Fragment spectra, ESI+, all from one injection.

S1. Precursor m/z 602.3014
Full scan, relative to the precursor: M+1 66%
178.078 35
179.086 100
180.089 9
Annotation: Not annotated. Retention 459 s. Collision energy 55.

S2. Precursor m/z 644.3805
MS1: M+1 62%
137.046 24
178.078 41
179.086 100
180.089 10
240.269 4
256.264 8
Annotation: Unassigned. Retention 460 s. Collision energy 55.

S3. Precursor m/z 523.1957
70.066 14 C4H8N+
110.072 6 C5H8N3+
167.082 5 C8H11N2O2+
178.078 64 C9H9FN3+
179.086 100 C14H11+
180.089 13
Annotation: Level 4: C23H23FN10O4 | [M+H]+. Retention 460 s. Collision energy 55.

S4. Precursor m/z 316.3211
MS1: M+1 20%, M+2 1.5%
57.071 53 C4H9+
70.066 69
71.086 32 C5H11+
85.102 14 C6H13+
88.076 96
106.087 100
178.078 4
180.089 7
316.321 23 precursor
Annotation: Composition C19H42NO2+; not identified further. Retention 465 s. Collision energy 55.

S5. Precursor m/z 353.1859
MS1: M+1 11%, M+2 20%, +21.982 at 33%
72.081 12 C4H10N+
98.061 12 C5H8NO+
114.092 15 C6H12NO+
115.087 12 C5H11N2O+
178.078 46 C14H10+•
179.086 100 C14H11+ (C7H14N2O3 lost)
180.089 8
Annotation: C21H25N2O3+; most likely C21H24N2O3 as [M+H]+. No structure assigned. Class: Fluorenes. Retention 468 s. Collision energy 55.
Chance of each structure for C21H24N2O3 [M+H]+: 22% CC(=O)NCCCCNC(=O)OCC1c2ccccc2-c2ccccc21 (in silico) | 78% something else

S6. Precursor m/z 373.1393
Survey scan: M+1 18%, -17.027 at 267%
81.071 5 C6H9+
178.078 47 C14H10+•
179.086 100 C14H11+ (C5H10N2O6 lost)
180.089 13
304.881 9
Annotation: C19H21N2O6+; most likely C19H17NO6 as [M+NH4]+. No structure assigned. Class: Fluorenes. Retention 469 s. Collision energy 55.
Chance of each structure for C19H17NO6 [M+NH4]+: 17% O=C(O)CCC(=O)NOC(=O)OCC1c2ccccc2-c2ccccc21 | 6% O=C(O)CCC(=O)ONC(=O)OCC1c2ccccc2-c2ccccc21 (in silico) | 3% O=C(O)CCC(=O)NOC(=O)OCc1cccc2c1Cc1ccccc1-2 | 74% something else

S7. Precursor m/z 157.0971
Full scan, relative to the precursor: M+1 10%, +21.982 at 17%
55.055 33 C4H7+ (C3H6N2O2 lost)
60.045 5 C2H6NO+ (C5H7NO lost)
72.081 35 C4H10N+ (C3H3NO2 lost)
78.998 31
97.008 77
98.061 100 C5H8NO+ (C2H5NO lost)
106.992 27
115.087 26 C5H11N2O+ (C2H2O lost)
120.024 6
125.003 42
Annotation: Composition C7H13N2O2+; not identified further. Retention 471 s. Collision energy 55.

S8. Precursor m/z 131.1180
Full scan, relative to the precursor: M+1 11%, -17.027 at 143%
60.045 9 C2H6NO+ (C4H9N lost)
71.930 5
72.045 13 C3H6NO+ (C3H9N lost)
72.082 100 C4H10N+ (C2H5NO lost)
78.998 7
80.932 14
86.061 7 C4H8NO+ (C2H7N lost)
88.113 25 C5H14N+ (HNCO lost)
97.008 33
99.004 9
103.055 4
107.951 5
114.092 69 C6H12NO+ (NH3 lost)
120.024 7
121.958 9
122.020 10
Annotation: C6H15N2O+; most likely C6H14N2O as [M+H]+. No structure assigned. Class: Carboximidic acids and derivatives. Retention 472 s. Collision energy 55.
Chance of each structure for C6H14N2O [M+H]+: 22% N-acetylputrescine, CC(=O)NCCCCN | 78% something else

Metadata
Organism or sample type: Bacteroides fragilis
Instrument: Thermo Q-Exactive HF
This injection: strain: ATCC 25285; material: microbial cells; method: Fmoc-derivatization-LC-HRMS; treatment: 13C-labelled inulin tracer; time: 24 h
Data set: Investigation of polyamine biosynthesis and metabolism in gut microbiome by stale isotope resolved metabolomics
